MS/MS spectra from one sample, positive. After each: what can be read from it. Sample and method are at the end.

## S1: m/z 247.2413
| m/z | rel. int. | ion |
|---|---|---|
| 93.0698 | 3 | C7H9+ (C11H22 lost) |
| 95.0854 | 5 | C7H11+ (C11H20 lost) |
| 97.1011 | 1 | C7H13+ (C11H18 lost) |
| 107.0854 | 5 | C8H11+ (C10H20 lost) |
| 109.1010 | 5 | C8H13+ (C10H18 lost) |
| 111.1167 | 1 |  |
| 121.1010 | 13 | C9H13+ (C9H18 lost) |
| 123.1166 | 2 | C9H15+ (C9H16 lost) |
| 135.1166 | 19 | C10H15+ (C8H16 lost) |
| 137.1321 | 2 | C10H17+ (C8H14 lost) |
| 149.1322 | 15 | C11H17+ (C7H14 lost) |
| 151.1479 | 2 | C11H19+ (C7H12 lost) |
| 163.1478 | 10 | C12H19+ (C6H12 lost) |
| 165.1635 | 3 | C12H21+ (C6H10 lost) |
| 177.1634 | 7 | C13H21+ (C5H10 lost) |
| 179.1792 | 1 | C13H23+ (C5H8 lost) |
| 191.1791 | 5 | C14H23+ (C4H8 lost) |
| 205.1948 | 2 | C15H25+ (C3H6 lost) |
| 219.2100 | 1 |  |
| 247.2415 | 100 | precursor |
Ion formula C18H31+; adduct and structure open. Eluted at 1950 s.

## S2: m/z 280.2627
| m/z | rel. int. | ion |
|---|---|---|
| 95.0855 | 8 | C7H11+ (C11H23NO lost) |
| 97.1011 | 4 | C7H13+ (C11H21NO lost) |
| 100.0756 | 2 |  |
| 109.1011 | 8 | C8H13+ (C10H21NO lost) |
| 114.0912 | 5 | C6H12NO+ (C12H22 lost) |
| 121.1011 | 4 | C9H13+ (C9H21NO lost) |
| 123.1166 | 6 | C9H15+ (C9H19NO lost) |
| 128.1068 | 5 | C7H14NO+ (C11H20 lost) |
| 133.1010 | 3 | C10H13+ (C8H21NO lost) |
| 135.1167 | 5 | C10H15+ (C8H19NO lost) |
| 137.1322 | 4 | C10H17+ (C8H17NO lost) |
| 142.1223 | 4 | C8H16NO+ (C10H18 lost) |
| 147.1166 | 4 | C11H15+ (C7H19NO lost) |
| 149.1322 | 5 | C11H17+ (C7H17NO lost) |
| 151.1479 | 5 | C11H19+ (C7H15NO lost) |
| 156.1381 | 4 | C9H18NO+ (C9H16 lost) |
| 161.1322 | 4 |  |
| 163.1478 | 5 | C12H19+ (C6H15NO lost) |
| 165.1635 | 6 | C12H21+ (C6H13NO lost) |
| 170.1537 | 3 | C10H20NO+ (C8H14 lost) |
| 175.1478 | 4 |  |
| 179.1792 | 5 | C13H23+ (C5H11NO lost) |
| 184.1693 | 4 | C11H22NO+ (C7H12 lost) |
| 189.1634 | 3 |  |
| 198.1849 | 3 | C12H24NO+ (C6H10 lost) |
| 221.2259 | 2 |  |
| 245.2259 | 41 | C18H29+ (H2O + NH3 lost) |
| 263.2366 | 66 | C18H31O+ (NH3 lost) |
| 280.2629 | 100 | precursor |
Ion formula C18H34NO+; adduct and structure open. Class: Fatty Acyls. Eluted at 1960 s.

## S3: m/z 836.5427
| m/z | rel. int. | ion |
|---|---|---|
| 95.0849 | 15 | C7H11+ |
| 102.0201 | 6 |  |
| 106.9126 | 6 |  |
| 109.1008 | 8 | C8H13+ |
| 131.0855 | 10 | C10H11+ |
| 147.0801 | 8 | C10H11O+ |
| 184.0729 | 77 |  |
| 207.9979 | 27 |  |
| 219.1721 | 12 |  |
| 271.1664 | 26 | C11H28O5P+ |
| 315.8365 | 7 |  |
| 341.3033 | 41 | C21H41O3+ |
| 400.1827 | 61 |  |
| 412.1759 | 8 | C23H26NO6+ |
| 428.1952 | 7 |  |
| 469.4413 | 6 | C33H57O+ |
| 469.4779 | 7 | C34H61+ |
| 599.1968 | 7 |  |
| 618.3503 | 100 | C31H55O10P+• |
| 651.5352 | 47 | C43H71O4+ (C3H8NO6P lost) |
| 653.4709 | 39 |  |
| 690.7965 | 7 |  |
| 695.4799 | 27 | C43H68O5P+ (C3H11NO5 lost) |
| 749.4993 | 35 |  |
| 777.4501 | 11 |  |
[M+H]+ of PS 40:6, C46H78NO10P (rule-based lipid annotation). Eluted at 2004 s.

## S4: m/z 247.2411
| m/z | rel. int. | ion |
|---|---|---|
| 93.0698 | 3 | C7H9+ (C11H22 lost) |
| 95.0855 | 6 | C7H11+ (C11H20 lost) |
| 97.1011 | 1 | C7H13+ (C11H18 lost) |
| 107.0855 | 5 | C8H11+ (C10H20 lost) |
| 109.1011 | 4 | C8H13+ (C10H18 lost) |
| 121.1011 | 12 | C9H13+ (C9H18 lost) |
| 123.1167 | 2 | C9H15+ (C9H16 lost) |
| 135.1167 | 20 | C10H15+ (C8H16 lost) |
| 137.1322 | 2 | C10H17+ (C8H14 lost) |
| 149.1323 | 15 | C11H17+ (C7H14 lost) |
| 151.1479 | 2 | C11H19+ (C7H12 lost) |
| 163.1479 | 10 | C12H19+ (C6H12 lost) |
| 165.1636 | 2 | C12H21+ (C6H10 lost) |
| 177.1635 | 7 | C13H21+ (C5H10 lost) |
| 179.1794 | 1 | C13H23+ (C5H8 lost) |
| 191.1791 | 5 | C14H23+ (C4H8 lost) |
| 205.1949 | 2 | C15H25+ (C3H6 lost) |
| 247.2417 | 100 | precursor |
Ion formula C18H31+; adduct and structure open. Eluted at 2011 s.

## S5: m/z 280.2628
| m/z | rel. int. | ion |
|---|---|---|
| 95.0855 | 8 | C7H11+ (C11H23NO lost) |
| 97.1011 | 4 | C7H13+ (C11H21NO lost) |
| 100.0756 | 2 |  |
| 109.1010 | 8 | C8H13+ (C10H21NO lost) |
| 114.0912 | 5 | C6H12NO+ (C12H22 lost) |
| 121.1010 | 4 | C9H13+ (C9H21NO lost) |
| 123.1166 | 6 | C9H15+ (C9H19NO lost) |
| 128.1067 | 6 | C7H14NO+ (C11H20 lost) |
| 133.1010 | 3 | C10H13+ (C8H21NO lost) |
| 135.1167 | 5 | C10H15+ (C8H19NO lost) |
| 137.1322 | 4 | C10H17+ (C8H17NO lost) |
| 142.1223 | 5 | C8H16NO+ (C10H18 lost) |
| 147.1167 | 4 | C11H15+ (C7H19NO lost) |
| 149.1323 | 5 | C11H17+ (C7H17NO lost) |
| 151.1479 | 5 | C11H19+ (C7H15NO lost) |
| 156.1381 | 4 | C9H18NO+ (C9H16 lost) |
| 161.1322 | 4 |  |
| 163.1478 | 5 | C12H19+ (C6H15NO lost) |
| 165.1635 | 7 | C12H21+ (C6H13NO lost) |
| 170.1536 | 4 | C10H20NO+ (C8H14 lost) |
| 175.1478 | 4 |  |
| 179.1792 | 5 | C13H23+ (C5H11NO lost) |
| 184.1692 | 4 | C11H22NO+ (C7H12 lost) |
| 189.1634 | 3 |  |
| 198.1848 | 3 | C12H24NO+ (C6H10 lost) |
| 221.2258 | 2 |  |
| 245.2259 | 43 | C18H29+ (H2O + NH3 lost) |
| 263.2365 | 67 | C18H31O+ (NH3 lost) |
| 280.2629 | 100 | precursor |
Ion formula C18H34NO+; adduct and structure open. Class: Fatty Acyls. Eluted at 2024 s.

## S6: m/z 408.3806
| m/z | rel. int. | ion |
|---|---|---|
| 97.1011 | 4 |  |
| 115.1115 | 8 | C7H15O+ |
| 127.1114 | 8 | C8H15O+ |
| 144.1379 | 100 | C8H18NO+ |
| 247.2414 | 6 | C18H31+ (C8H19NO2 lost) |
| 265.2519 | 7 | C18H33O+ (C8H17NO lost) |
| 282.2786 | 15 | C18H36NO+ (C8H14O lost) |
| 408.3826 | 13 | precursor |
Ion formula C26H50NO2+; adduct and structure open. Eluted at 2030 s.

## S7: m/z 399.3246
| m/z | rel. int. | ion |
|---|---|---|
| 95.0854 | 24 | C7H11+ |
| 97.1011 | 12 | C7H13+ |
| 109.1010 | 17 | C8H13+ |
| 111.0439 | 8 | C6H7O2+ |
| 111.1167 | 12 | C8H15+ |
| 121.0646 | 25 | C8H9O+ |
| 121.1008 | 10 | C9H13+ |
| 123.1166 | 10 | C9H15+ |
| 133.1009 | 8 | C10H13+ |
| 135.1165 | 16 | C10H15+ |
| 137.0594 | 7 | C8H9O2+ |
| 145.1008 | 7 | C11H13+ |
| 147.0801 | 16 | C10H11O+ |
| 149.1320 | 10 | C11H17+ |
| 159.0802 | 11 | C11H11O+ |
| 161.0957 | 11 | C11H13O+ |
| 173.0957 | 27 | C12H13O+ |
| 175.1114 | 13 | C12H15O+ |
| 187.1112 | 10 | C13H15O+ |
| 191.1063 | 8 | C12H15O2+ |
| 199.0726 | 8 |  |
| 201.1269 | 9 | C14H17O+ (C13H26O lost) |
| 215.1426 | 8 | C15H19O+ (C12H24O lost) |
| 229.1582 | 7 | C16H21O+ (C11H22O lost) |
| 231.1376 | 7 | C15H19O2+ (C12H24 lost) |
| 245.1530 | 7 | C16H21O2+ (C11H22 lost) |
| 247.2415 | 22 | C18H31+ (C9H12O2 lost) |
| 255.1735 | 10 | C18H23O+ (C9H20O lost) |
| 269.1895 | 18 | C19H25O+ (C8H18O lost) |
| 339.3036 | 9 | C25H39+ (C2H4O2 lost) |
| 341.2834 | 10 | C24H37O+ (C3H6O lost) |
| 353.3192 | 9 | C26H41+ (CH2O2 lost) |
| 363.3037 | 12 | C27H39+ (2 H2O lost) |
| 371.3289 | 9 | C26H43O+ (CO lost) |
| 381.3145 | 73 | C27H41O+ (H2O lost) |
| 399.3252 | 100 | precursor |
Best ion formula, uncertain: C27H43O2+. Class: Steroids and steroid derivatives. Eluted at 2043 s.

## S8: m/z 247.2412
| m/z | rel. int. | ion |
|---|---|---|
| 93.0698 | 20 | C7H9+ (C11H22 lost) |
| 95.0854 | 22 | C7H11+ (C11H20 lost) |
| 97.1011 | 5 | C7H13+ (C11H18 lost) |
| 107.0854 | 27 | C8H11+ (C10H20 lost) |
| 109.1010 | 17 | C8H13+ (C10H18 lost) |
| 121.1010 | 48 | C9H13+ (C9H18 lost) |
| 123.1166 | 8 | C9H15+ (C9H16 lost) |
| 135.1166 | 70 | C10H15+ (C8H16 lost) |
| 137.1323 | 4 | C10H17+ (C8H14 lost) |
| 149.1322 | 49 | C11H17+ (C7H14 lost) |
| 151.1478 | 4 | C11H19+ (C7H12 lost) |
| 163.1478 | 28 | C12H19+ (C6H12 lost) |
| 165.1634 | 6 | C12H21+ (C6H10 lost) |
| 177.1635 | 19 | C13H21+ (C5H10 lost) |
| 179.1791 | 3 | C13H23+ (C5H8 lost) |
| 191.1791 | 14 | C14H23+ (C4H8 lost) |
| 205.1947 | 6 | C15H25+ (C3H6 lost) |
| 247.2415 | 100 | precursor |
Ion formula C18H31+; adduct and structure open. Eluted at 2080 s.

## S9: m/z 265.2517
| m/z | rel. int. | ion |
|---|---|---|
| 93.0697 | 3 | C7H9+ (C11H24O lost) |
| 95.0854 | 15 | C7H11+ (C11H22O lost) |
| 97.0647 | 5 | C6H9O+ (C12H24 lost) |
| 97.1010 | 18 | C7H13+ (C11H20O lost) |
| 99.0804 | 1 | C6H11O+ (C12H22 lost) |
| 107.0853 | 4 | C8H11+ (C10H22O lost) |
| 109.1009 | 13 | C8H13+ (C10H20O lost) |
| 111.0802 | 7 | C7H11O+ (C11H22 lost) |
| 111.1166 | 9 | C8H15+ (C10H18O lost) |
| 113.0959 | 1 | C7H13O+ (C11H20 lost) |
| 121.1009 | 10 | C9H13+ (C9H20O lost) |
| 123.1165 | 7 | C9H15+ (C9H18O lost) |
| 125.0958 | 4 | C8H13O+ (C10H20 lost) |
| 125.1322 | 2 | C9H17+ (C9H16O lost) |
| 127.1113 | 1 | C8H15O+ (C10H18 lost) |
| 135.1165 | 13 | C10H15+ (C8H18O lost) |
| 137.1321 | 4 | C10H17+ (C8H16O lost) |
| 139.1113 | 3 | C9H15O+ (C9H18 lost) |
| 141.1271 | 1 | C9H17O+ (C9H16 lost) |
| 149.1322 | 10 | C11H17+ (C7H16O lost) |
| 151.1476 | 4 | C11H19+ (C7H14O lost) |
| 153.1271 | 2 | C10H17O+ (C8H16 lost) |
| 155.1425 | 1 | C10H19O+ (C8H14 lost) |
| 163.1476 | 5 | C12H19+ (C6H14O lost) |
| 165.1632 | 3 | C12H21+ (C6H12O lost) |
| 167.1426 | 1 | C11H19O+ (C7H14 lost) |
| 177.1633 | 4 | C13H21+ (C5H12O lost) |
| 179.1788 | 1 |  |
| 181.1575 | 1 | C12H21O+ (C6H12 lost) |
| 191.1790 | 2 | C14H23+ (C4H10O lost) |
| 195.1737 | 1 |  |
| 205.1944 | 1 | C15H25+ (C3H8O lost) |
| 222.9762 | 3 |  |
| 223.9773 | 1 |  |
| 247.2414 | 22 | C18H31+ (H2O lost) |
| 265.2519 | 100 | precursor |
Ion formula C18H33O+; adduct and structure open. Class: Fatty Acyls. Eluted at 2087 s.

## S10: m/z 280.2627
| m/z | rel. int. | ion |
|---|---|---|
| 95.0855 | 8 | C7H11+ (C11H23NO lost) |
| 97.1012 | 3 | C7H13+ (C11H21NO lost) |
| 100.0756 | 2 |  |
| 109.1011 | 8 | C8H13+ (C10H21NO lost) |
| 114.0912 | 5 | C6H12NO+ (C12H22 lost) |
| 119.0854 | 2 |  |
| 121.1011 | 4 | C9H13+ (C9H21NO lost) |
| 123.1167 | 6 | C9H15+ (C9H19NO lost) |
| 128.1068 | 5 | C7H14NO+ (C11H20 lost) |
| 133.1010 | 4 | C10H13+ (C8H21NO lost) |
| 135.1167 | 5 | C10H15+ (C8H19NO lost) |
| 137.1323 | 4 | C10H17+ (C8H17NO lost) |
| 142.1225 | 4 | C8H16NO+ (C10H18 lost) |
| 147.1167 | 4 | C11H15+ (C7H19NO lost) |
| 149.1324 | 5 | C11H17+ (C7H17NO lost) |
| 151.1479 | 5 | C11H19+ (C7H15NO lost) |
| 156.1381 | 4 | C9H18NO+ (C9H16 lost) |
| 161.1322 | 4 |  |
| 163.1479 | 5 | C12H19+ (C6H15NO lost) |
| 165.1635 | 6 | C12H21+ (C6H13NO lost) |
| 170.1538 | 4 | C10H20NO+ (C8H14 lost) |
| 175.1479 | 4 |  |
| 179.1792 | 5 | C13H23+ (C5H11NO lost) |
| 184.1693 | 4 | C11H22NO+ (C7H12 lost) |
| 189.1633 | 3 |  |
| 198.1850 | 3 | C12H24NO+ (C6H10 lost) |
| 221.2260 | 2 |  |
| 245.2260 | 42 | C18H29+ (H2O + NH3 lost) |
| 263.2368 | 65 | C18H31O+ (NH3 lost) |
| 280.2631 | 100 | precursor |
Ion formula C18H34NO+; adduct and structure open. Class: Fatty Acyls. Eluted at 2089 s.

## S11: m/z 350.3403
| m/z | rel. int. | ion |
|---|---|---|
| 93.0697 | 2 | C7H9+ |
| 95.0854 | 13 | C7H11+ |
| 97.0643 | 3 | C6H9O+ |
| 97.1009 | 9 | C7H13+ |
| 107.0852 | 4 | C8H11+ |
| 109.1009 | 9 | C8H13+ |
| 111.0803 | 2 | C7H11O+ |
| 111.1166 | 5 | C8H15+ |
| 112.0754 | 2 | C6H10NO+ |
| 121.1009 | 11 | C9H13+ |
| 123.1167 | 7 | C9H15+ |
| 125.0963 | 1 | C8H13O+ |
| 128.1068 | 1 | C7H14NO+ |
| 133.1007 | 1 | C10H13+ |
| 135.1165 | 10 | C10H15+ |
| 137.1320 | 3 | C10H17+ |
| 140.1070 | 1 | C8H14NO+ |
| 149.1323 | 6 | C11H17+ |
| 151.1472 | 2 | C11H19+ (C12H25NO lost) |
| 154.1224 | 2 | C9H16NO+ (C14H28 lost) |
| 161.1322 | 2 | C12H17+ (C11H27NO lost) |
| 163.1475 | 3 | C12H19+ (C11H25NO lost) |
| 165.1629 | 2 | C12H21+ (C11H23NO lost) |
| 168.1374 | 2 | C10H18NO+ (C13H26 lost) |
| 170.1527 | 1 | C10H20NO+ (C13H24 lost) |
| 177.1641 | 1 | C13H21+ (C10H23NO lost) |
| 184.1691 | 2 | C11H22NO+ (C12H22 lost) |
| 205.1944 | 1 | C15H25+ (C8H19NO lost) |
| 210.1840 | 1 | C13H24NO+ (C10H20 lost) |
| 224.1990 | 1 |  |
| 247.2416 | 5 | C18H31+ (C5H13NO lost) |
| 263.2372 | 1 | C18H31O+ (C5H13N lost) |
| 265.2522 | 2 | C18H33O+ (C5H11N lost) |
| 315.3037 | 3 | C23H39+ (H2O + NH3 lost) |
| 333.3139 | 5 | C23H41O+ (NH3 lost) |
| 350.3403 | 100 | precursor |
C23H44NO+; most likely C23H43NO as [M+H]+. No structure assigned. Eluted at 2102 s.

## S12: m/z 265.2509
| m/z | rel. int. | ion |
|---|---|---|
| 93.0697 | 3 | C7H9+ (C11H24O lost) |
| 95.0854 | 18 | C7H11+ (C11H22O lost) |
| 97.0647 | 6 | C6H9O+ (C12H24 lost) |
| 97.1011 | 18 | C7H13+ (C11H20O lost) |
| 99.0801 | 2 | C6H11O+ (C12H22 lost) |
| 107.0854 | 5 | C8H11+ (C10H22O lost) |
| 109.1010 | 13 | C8H13+ (C10H20O lost) |
| 111.0803 | 8 | C7H11O+ (C11H22 lost) |
| 111.1168 | 11 | C8H15+ (C10H18O lost) |
| 113.0958 | 1 | C7H13O+ (C11H20 lost) |
| 121.1010 | 10 | C9H13+ (C9H20O lost) |
| 123.1166 | 7 | C9H15+ (C9H18O lost) |
| 125.0958 | 4 | C8H13O+ (C10H20 lost) |
| 125.1321 | 2 | C9H17+ (C9H16O lost) |
| 127.1117 | 1 | C8H15O+ (C10H18 lost) |
| 135.1166 | 13 | C10H15+ (C8H18O lost) |
| 137.1320 | 4 | C10H17+ (C8H16O lost) |
| 139.1114 | 3 | C9H15O+ (C9H18 lost) |
| 141.1270 | 1 | C9H17O+ (C9H16 lost) |
| 149.1323 | 10 | C11H17+ (C7H16O lost) |
| 151.1479 | 3 | C11H19+ (C7H14O lost) |
| 153.1273 | 2 | C10H17O+ (C8H16 lost) |
| 155.1425 | 1 | C10H19O+ (C8H14 lost) |
| 163.1479 | 6 | C12H19+ (C6H14O lost) |
| 165.1633 | 3 | C12H21+ (C6H12O lost) |
| 167.1427 | 1 | C11H19O+ (C7H14 lost) |
| 169.1578 | 1 |  |
| 177.1637 | 4 | C13H21+ (C5H12O lost) |
| 191.1789 | 2 | C14H23+ (C4H10O lost) |
| 195.1744 | 1 |  |
| 201.1634 | 2 |  |
| 205.1945 | 1 | C15H25+ (C3H8O lost) |
| 222.9761 | 3 |  |
| 223.9773 | 2 |  |
| 247.2416 | 22 | C18H31+ (H2O lost) |
| 265.2521 | 100 | precursor |
Ion formula C18H33O+; adduct and structure open. Class: Fatty Acyls. Eluted at 2150 s.

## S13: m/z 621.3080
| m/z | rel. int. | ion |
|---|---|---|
| 121.1012 | 1 |  |
| 147.1166 | 3 | C11H15+ |
| 159.0802 | 3 | C11H11O+ |
| 189.1635 | 1 | C14H21+ |
| 193.0408 | 2 |  |
| 197.1318 | 1 |  |
| 213.1633 | 3 | C16H21+ |
| 215.1426 | 8 | C15H19O+ |
| 223.0513 | 12 | C11H12O3P+ |
| 231.0785 | 1 |  |
| 239.0466 | 1 |  |
| 241.0617 | 1 | C11H14O4P+ |
| 241.1944 | 1 | C18H25+ |
| 243.1737 | 3 | C17H23O+ |
| 244.9970 | 3 | C5H11O7P2+ |
| 271.2052 | 14 | C19H27O+ |
| 279.1141 | 15 | C15H20O3P+ |
| 295.1084 | 2 | C15H20O4P+ |
| 297.1243 | 1 |  |
| 321.0273 | 1 | C11H15O7P2+ |
| 335.1765 | 8 | C19H28O3P+ |
| 377.0905 | 4 | C15H23O7P2+ |
| 397.0582 | 2 | C17H19O7P2+ |
| 433.1530 | 27 | C19H31O7P2+ (C14H20 lost) |
| 453.1220 | 12 | C21H27O7P2+ (C12H24 lost) |
| 509.1848 | 27 | C25H35O7P2+ (C8H16 lost) |
| 565.2470 | 3 | C29H43O7P2+ (C4H8 lost) |
| 621.3096 | 100 | precursor |
C33H51O7P2+; most likely C33H50O7P2 as [M+H]+. No structure assigned. Class: Benzene and substituted derivatives. Eluted at 2160 s.
Candidates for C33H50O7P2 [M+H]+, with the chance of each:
CC(C)(C)c1ccc(OP2OCC3(CO2)COP(=O)(Oc2ccc(C(C)(C)C)cc2C(C)(C)C)OC3)c(C(C)(C)C)c1 (30%)
CC(C)(C)c1ccc(OP2(=O)OCC3(CO2)COP(=O)(c2ccc(C(C)(C)C)cc2C(C)(C)C)OC3)c(C(C)(C)C)c1 (in silico) (4%)
not listed (66%)

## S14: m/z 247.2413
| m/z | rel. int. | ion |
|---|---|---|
| 93.0698 | 3 | C7H9+ (C11H22 lost) |
| 95.0854 | 6 | C7H11+ (C11H20 lost) |
| 97.1010 | 1 | C7H13+ (C11H18 lost) |
| 107.0854 | 5 | C8H11+ (C10H20 lost) |
| 109.1010 | 5 | C8H13+ (C10H18 lost) |
| 121.1009 | 13 | C9H13+ (C9H18 lost) |
| 123.1165 | 2 | C9H15+ (C9H16 lost) |
| 135.1165 | 20 | C10H15+ (C8H16 lost) |
| 137.1321 | 2 | C10H17+ (C8H14 lost) |
| 149.1321 | 15 | C11H17+ (C7H14 lost) |
| 151.1478 | 2 | C11H19+ (C7H12 lost) |
| 163.1477 | 10 | C12H19+ (C6H12 lost) |
| 165.1633 | 2 | C12H21+ (C6H10 lost) |
| 177.1634 | 6 | C13H21+ (C5H10 lost) |
| 179.1791 | 1 | C13H23+ (C5H8 lost) |
| 191.1789 | 5 | C14H23+ (C4H8 lost) |
| 205.1946 | 2 | C15H25+ (C3H6 lost) |
| 247.2414 | 100 | precursor |
Ion formula C18H31+; adduct and structure open. Eluted at 2170 s.

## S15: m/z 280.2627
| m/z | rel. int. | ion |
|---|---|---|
| 95.0855 | 8 | C7H11+ (C11H23NO lost) |
| 97.1012 | 4 | C7H13+ (C11H21NO lost) |
| 100.0757 | 3 |  |
| 109.1012 | 8 | C8H13+ (C10H21NO lost) |
| 114.0913 | 5 | C6H12NO+ (C12H22 lost) |
| 119.0854 | 2 |  |
| 121.1011 | 4 | C9H13+ (C9H21NO lost) |
| 123.1168 | 7 | C9H15+ (C9H19NO lost) |
| 128.1069 | 5 | C7H14NO+ (C11H20 lost) |
| 133.1011 | 4 | C10H13+ (C8H21NO lost) |
| 135.1168 | 5 | C10H15+ (C8H19NO lost) |
| 137.1324 | 4 | C10H17+ (C8H17NO lost) |
| 142.1225 | 5 | C8H16NO+ (C10H18 lost) |
| 147.1167 | 4 | C11H15+ (C7H19NO lost) |
| 149.1324 | 6 | C11H17+ (C7H17NO lost) |
| 151.1481 | 5 | C11H19+ (C7H15NO lost) |
| 156.1382 | 4 | C9H18NO+ (C9H16 lost) |
| 161.1323 | 4 |  |
| 163.1480 | 5 | C12H19+ (C6H15NO lost) |
| 165.1636 | 7 | C12H21+ (C6H13NO lost) |
| 170.1538 | 4 | C10H20NO+ (C8H14 lost) |
| 175.1480 | 4 |  |
| 179.1793 | 6 | C13H23+ (C5H11NO lost) |
| 184.1694 | 4 | C11H22NO+ (C7H12 lost) |
| 189.1635 | 3 |  |
| 198.1850 | 3 | C12H24NO+ (C6H10 lost) |
| 221.2262 | 2 |  |
| 245.2261 | 43 | C18H29+ (H2O + NH3 lost) |
| 263.2369 | 69 | C18H31O+ (NH3 lost) |
| 280.2632 | 100 | precursor |
Ion formula C18H34NO+; adduct and structure open. Class: Fatty Acyls. Eluted at 2193 s.

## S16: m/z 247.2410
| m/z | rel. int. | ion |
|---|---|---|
| 93.0697 | 3 | C7H9+ (C11H22 lost) |
| 95.0854 | 5 | C7H11+ (C11H20 lost) |
| 97.1010 | 1 | C7H13+ (C11H18 lost) |
| 107.0853 | 5 | C8H11+ (C10H20 lost) |
| 109.1010 | 4 | C8H13+ (C10H18 lost) |
| 121.1009 | 13 | C9H13+ (C9H18 lost) |
| 123.1166 | 3 | C9H15+ (C9H16 lost) |
| 135.1165 | 20 | C10H15+ (C8H16 lost) |
| 137.1320 | 2 | C10H17+ (C8H14 lost) |
| 149.1322 | 15 | C11H17+ (C7H14 lost) |
| 151.1477 | 2 | C11H19+ (C7H12 lost) |
| 163.1477 | 9 | C12H19+ (C6H12 lost) |
| 165.1633 | 3 | C12H21+ (C6H10 lost) |
| 177.1634 | 6 | C13H21+ (C5H10 lost) |
| 179.1791 | 1 | C13H23+ (C5H8 lost) |
| 191.1790 | 6 | C14H23+ (C4H8 lost) |
| 205.1947 | 2 | C15H25+ (C3H6 lost) |
| 219.2101 | 1 |  |
| 247.2414 | 100 | precursor |
Ion formula C18H31+; adduct and structure open. Eluted at 2230 s.

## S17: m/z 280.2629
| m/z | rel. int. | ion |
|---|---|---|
| 95.0854 | 9 | C7H11+ (C11H23NO lost) |
| 97.1011 | 4 | C7H13+ (C11H21NO lost) |
| 100.0755 | 3 | C5H10NO+ (C13H24 lost) |
| 109.1010 | 9 | C8H13+ (C10H21NO lost) |
| 114.0912 | 5 | C6H12NO+ (C12H22 lost) |
| 121.1010 | 4 | C9H13+ (C9H21NO lost) |
| 123.1166 | 6 | C9H15+ (C9H19NO lost) |
| 128.1067 | 6 | C7H14NO+ (C11H20 lost) |
| 133.1009 | 4 | C10H13+ (C8H21NO lost) |
| 135.1166 | 5 | C10H15+ (C8H19NO lost) |
| 137.1321 | 4 | C10H17+ (C8H17NO lost) |
| 142.1223 | 5 | C8H16NO+ (C10H18 lost) |
| 147.1165 | 4 | C11H15+ (C7H19NO lost) |
| 149.1322 | 6 | C11H17+ (C7H17NO lost) |
| 151.1479 | 4 | C11H19+ (C7H15NO lost) |
| 156.1379 | 4 | C9H18NO+ (C9H16 lost) |
| 161.1322 | 4 |  |
| 163.1477 | 5 | C12H19+ (C6H15NO lost) |
| 165.1634 | 7 | C12H21+ (C6H13NO lost) |
| 170.1535 | 4 | C10H20NO+ (C8H14 lost) |
| 175.1477 | 4 |  |
| 179.1791 | 6 | C13H23+ (C5H11NO lost) |
| 184.1691 | 4 | C11H22NO+ (C7H12 lost) |
| 189.1633 | 3 |  |
| 198.1848 | 3 | C12H24NO+ (C6H10 lost) |
| 221.2259 | 3 | C16H29+ (C2H5NO lost) |
| 245.2258 | 44 | C18H29+ (H2O + NH3 lost) |
| 263.2365 | 69 | C18H31O+ (NH3 lost) |
| 280.2628 | 100 | precursor |
Ion formula C18H34NO+; adduct and structure open. Class: Fatty Acyls. Eluted at 2254 s.

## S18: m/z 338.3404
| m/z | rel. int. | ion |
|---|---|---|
| 95.0854 | 10 |  |
| 97.0648 | 3 |  |
| 97.1010 | 15 | C7H13+ |
| 100.0755 | 4 |  |
| 100.1119 | 10 |  |
| 107.0853 | 3 |  |
| 109.1009 | 9 | C8H13+ |
| 111.0803 | 5 |  |
| 111.1167 | 10 | C8H15+ |
| 114.0911 | 9 | C6H12NO+ |
| 121.1009 | 8 | C9H13+ |
| 123.1166 | 6 | C9H15+ |
| 125.0958 | 4 |  |
| 125.1322 | 4 | C9H17+ |
| 128.1067 | 8 | C7H14NO+ |
| 135.1165 | 11 | C10H15+ |
| 137.1320 | 3 | C10H17+ |
| 139.1112 | 4 | C9H15O+ (C13H29N lost) |
| 142.1223 | 6 | C8H16NO+ (C14H28 lost) |
| 149.1322 | 10 | C11H17+ (C11H27NO lost) |
| 153.1270 | 3 | C10H17O+ (C12H27N lost) |
| 156.1378 | 5 | C9H18NO+ (C13H26 lost) |
| 163.1478 | 6 | C12H19+ (C10H25NO lost) |
| 167.1424 | 3 | C11H19O+ (C11H25N lost) |
| 170.1534 | 4 | C10H20NO+ (C12H24 lost) |
| 177.1633 | 5 | C13H21+ (C9H23NO lost) |
| 184.1688 | 4 | C11H22NO+ (C11H22 lost) |
| 191.1793 | 3 |  |
| 198.1845 | 4 | C12H24NO+ (C10H20 lost) |
| 212.2002 | 3 | C13H26NO+ (C9H18 lost) |
| 226.2160 | 3 | C14H28NO+ (C8H16 lost) |
| 240.2314 | 3 | C15H30NO+ (C7H14 lost) |
| 268.2624 | 3 | C17H34NO+ (C5H10 lost) |
| 303.3039 | 27 | C22H39+ (H2O + NH3 lost) |
| 321.3146 | 28 | C22H41O+ (NH3 lost) |
| 338.3408 | 100 | precursor |
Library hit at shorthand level: FA 22:1 amide | C22H43NO | [M+H]+. (fatty acid amide). Eluted at 2264 s.

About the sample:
Organism: Mus musculus
Instrument: LTQ Orbitrap Velos
Treatment: mock (PBS)
Method: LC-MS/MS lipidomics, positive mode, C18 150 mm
Strain: C57BL/6J
Material: brain cortex
Extract: MPLEx chloroform/methanol, lipid phase
Time: 1 days
Data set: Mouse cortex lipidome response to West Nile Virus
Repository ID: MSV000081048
